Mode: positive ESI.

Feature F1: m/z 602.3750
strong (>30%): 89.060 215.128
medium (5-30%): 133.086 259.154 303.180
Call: Likely formula C27H52O13 ([M+NH4]+, ion C27H56NO13+). Retention 245 s.
Candidates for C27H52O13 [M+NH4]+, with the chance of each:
  O=C(O)CCCCCCCC(=O)OCCOCCOCCOCCOCCOCCOCCOCCOCCO (in silico) 15%
  O=C(CCCCCCCC(=O)OCCOCCOCCOCCOCCO)OCCOCCOCCOCCO (in silico) 7%
  none of these 78%
Annotated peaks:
  m/z 89.060 C4H9O2+
  m/z 133.086 C6H13O3+
  m/z 215.128 C11H19O4+
  m/z 259.154 C13H23O5+
  m/z 303.180 C15H27O6+

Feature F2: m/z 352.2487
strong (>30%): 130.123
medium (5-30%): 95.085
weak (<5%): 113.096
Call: Composition C20H34NO4+; not identified further. Retention 253 s.
Annotated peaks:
  m/z 95.085 C7H11+
  m/z 113.096 C7H13O+
  m/z 130.123 C7H16NO+

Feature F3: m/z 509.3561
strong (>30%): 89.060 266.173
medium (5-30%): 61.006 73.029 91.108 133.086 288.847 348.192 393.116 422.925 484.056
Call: Likely formula C13H25NO3 ([2M+Na]+, ion C26H50N2NaO6+). Another ion of the same compound would help confirm this. Retention 262 s.
Annotated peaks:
  m/z 73.029 C3H5O2+
  m/z 266.173 C13H25NNaO3+

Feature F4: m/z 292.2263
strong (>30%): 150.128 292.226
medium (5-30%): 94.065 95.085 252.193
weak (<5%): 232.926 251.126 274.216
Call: Best ion formula, uncertain: C18H30NO2+. Retention 267 s.
Annotated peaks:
  m/z 94.065 C6H8N+
  m/z 95.085 C7H11+
  m/z 150.128 C10H16N+
  m/z 274.216 C18H28NO+ (H2O lost)
  m/z 292.226 precursor

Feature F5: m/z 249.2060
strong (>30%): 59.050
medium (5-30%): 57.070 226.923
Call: Composition C13H29O4+; not identified further. Retention 273 s.
Annotated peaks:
  m/z 57.070 C4H9+
  m/z 59.050 C3H7O+

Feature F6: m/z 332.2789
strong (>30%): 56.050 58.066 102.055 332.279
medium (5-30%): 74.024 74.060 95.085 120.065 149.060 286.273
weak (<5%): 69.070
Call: Likely formula C18H37NO4 ([M+H]+, ion C18H38NO4+). Retention 276 s.
Annotated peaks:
  m/z 56.050 C3H6N+
  m/z 58.066 C3H8N+
  m/z 69.070 C5H9+
  m/z 74.024 C2H4NO2+
  m/z 74.060 C3H8NO+
  m/z 95.085 C7H11+
  m/z 102.055 C4H8NO2+
  m/z 120.065 C4H10NO3+
  m/z 286.273 C17H36NO2+ (CH2O2 lost)
  m/z 332.279 precursor

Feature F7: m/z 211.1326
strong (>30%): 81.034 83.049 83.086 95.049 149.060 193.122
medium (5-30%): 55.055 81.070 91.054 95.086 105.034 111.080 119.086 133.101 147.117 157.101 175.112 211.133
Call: Composition C12H19O3+; not identified further. Retention 278 s.
Annotated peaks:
  m/z 55.055 C4H7+
  m/z 81.034 C5H5O+
  m/z 81.070 C6H9+
  m/z 83.049 C5H7O+
  m/z 83.086 C6H11+
  m/z 91.054 C7H7+
  m/z 95.049 C6H7O+
  m/z 95.086 C7H11+
  m/z 105.034 C7H5O+
  m/z 111.080 C7H11O+
  m/z 119.086 C9H11+ (C3H8O3 lost)
  m/z 133.101 C10H13+ (C2H6O3 lost)
  m/z 147.117 C11H15+ (CH2O2 + H2O lost)
  m/z 149.060 C9H9O2+ (C3H10O lost)
  m/z 157.101 C12H13+ (3 H2O lost)
  m/z 175.112 C12H15O+ (2 H2O lost)
  m/z 193.122 C12H17O2+ (H2O lost)
  m/z 211.133 precursor

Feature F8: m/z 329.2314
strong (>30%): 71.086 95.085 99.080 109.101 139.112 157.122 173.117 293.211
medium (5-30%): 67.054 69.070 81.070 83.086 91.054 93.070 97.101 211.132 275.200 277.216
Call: Likely formula C18H32O5 ([M+H]+, ion C18H33O5+). Retention 279 s.
Annotated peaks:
  m/z 67.054 C5H7+
  m/z 69.070 C5H9+
  m/z 71.086 C5H11+
  m/z 81.070 C6H9+
  m/z 83.086 C6H11+
  m/z 91.054 C7H7+
  m/z 93.070 C7H9+
  m/z 95.085 C7H11+
  m/z 97.101 C7H13+
  m/z 99.080 C6H11O+
  m/z 109.101 C8H13+
  m/z 139.112 C9H15O+
  m/z 157.122 C9H17O2+
  m/z 173.117 C9H17O3+
  m/z 211.132 C12H19O3+
  m/z 275.200 C18H27O2+ (3 H2O lost)
  m/z 293.211 C18H29O3+ (2 H2O lost)

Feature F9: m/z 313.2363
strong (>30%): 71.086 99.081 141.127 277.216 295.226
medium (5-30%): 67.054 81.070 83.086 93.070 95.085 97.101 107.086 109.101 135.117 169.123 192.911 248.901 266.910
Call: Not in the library, but it fragments like FA 18:2;O offset by +15.9949 = +O. Formula C18H32O4, [M+H]+. Treat the relationship as a lead only. Retention 288 s.
Annotated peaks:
  m/z 67.054 C5H7+
  m/z 71.086 C5H11+
  m/z 81.070 C6H9+
  m/z 83.086 C6H11+
  m/z 93.070 C7H9+
  m/z 95.085 C7H11+
  m/z 97.101 C7H13+
  m/z 99.081 C6H11O+
  m/z 107.086 C8H11+
  m/z 109.101 C8H13+
  m/z 135.117 C10H15+
  m/z 169.123 C10H17O2+
  m/z 277.216 C18H29O2+ (2 H2O lost)
  m/z 295.226 C18H31O3+ (H2O lost)

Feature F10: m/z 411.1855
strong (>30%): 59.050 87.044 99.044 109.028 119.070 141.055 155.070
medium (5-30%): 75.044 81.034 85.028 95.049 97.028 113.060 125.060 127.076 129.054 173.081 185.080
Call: Best ion formula, uncertain: C17H31O11+. Retention 299 s.
Annotated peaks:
  m/z 59.050 C3H7O+
  m/z 75.044 C3H7O2+
  m/z 81.034 C5H5O+
  m/z 85.028 C4H5O2+
  m/z 87.044 C4H7O2+
  m/z 95.049 C6H7O+
  m/z 97.028 C5H5O2+
  m/z 99.044 C5H7O2+
  m/z 109.028 C6H5O2+
  m/z 113.060 C6H9O2+
  m/z 119.070 C5H11O3+
  m/z 125.060 C7H9O2+
  m/z 127.076 C7H11O2+
  m/z 129.054 C6H9O3+
  m/z 141.055 C7H9O3+
  m/z 155.070 C8H11O3+
  m/z 173.081 C8H13O4+

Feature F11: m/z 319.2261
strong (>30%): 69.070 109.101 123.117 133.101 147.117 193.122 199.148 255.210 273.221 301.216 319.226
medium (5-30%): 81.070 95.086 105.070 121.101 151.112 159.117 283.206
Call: Composition C20H31O3+; not identified further. Class: Prenol lipids. Retention 302 s.
Annotated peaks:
  m/z 69.070 C5H9+
  m/z 81.070 C6H9+
  m/z 95.086 C7H11+
  m/z 105.070 C8H9+
  m/z 109.101 C8H13+
  m/z 121.101 C9H13+
  m/z 123.117 C9H15+
  m/z 133.101 C10H13+
  m/z 147.117 C11H15+
  m/z 151.112 C10H15O+
  m/z 159.117 C12H15+
  m/z 193.122 C12H17O2+
  m/z 199.148 C15H19+
  m/z 255.210 C19H27+ (CH2O2 + H2O lost)
  m/z 273.221 C19H29O+ (CH2O2 lost)
  m/z 283.206 C20H27O+ (2 H2O lost)
  m/z 301.216 C20H29O2+ (H2O lost)
  m/z 319.226 precursor

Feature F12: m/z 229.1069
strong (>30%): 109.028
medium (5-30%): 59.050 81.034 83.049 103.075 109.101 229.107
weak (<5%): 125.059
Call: Composition C11H17O5+; not identified further. Retention 306 s.
Annotated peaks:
  m/z 59.050 C3H7O+
  m/z 81.034 C5H5O+
  m/z 83.049 C5H7O+
  m/z 103.075 C5H11O2+
  m/z 109.028 C6H5O2+
  m/z 109.101 C8H13+
  m/z 125.059 C7H9O2+
  m/z 229.107 precursor

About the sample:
Source: Homo sapiens
Instrument: Q Exactive
Study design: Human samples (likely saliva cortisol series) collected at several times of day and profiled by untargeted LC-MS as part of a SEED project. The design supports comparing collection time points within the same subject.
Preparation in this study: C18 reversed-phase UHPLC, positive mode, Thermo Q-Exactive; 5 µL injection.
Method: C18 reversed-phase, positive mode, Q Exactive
Time: 10:00
Title: SEED - - part 1 Jan 2018
Keywords: SEED, Human
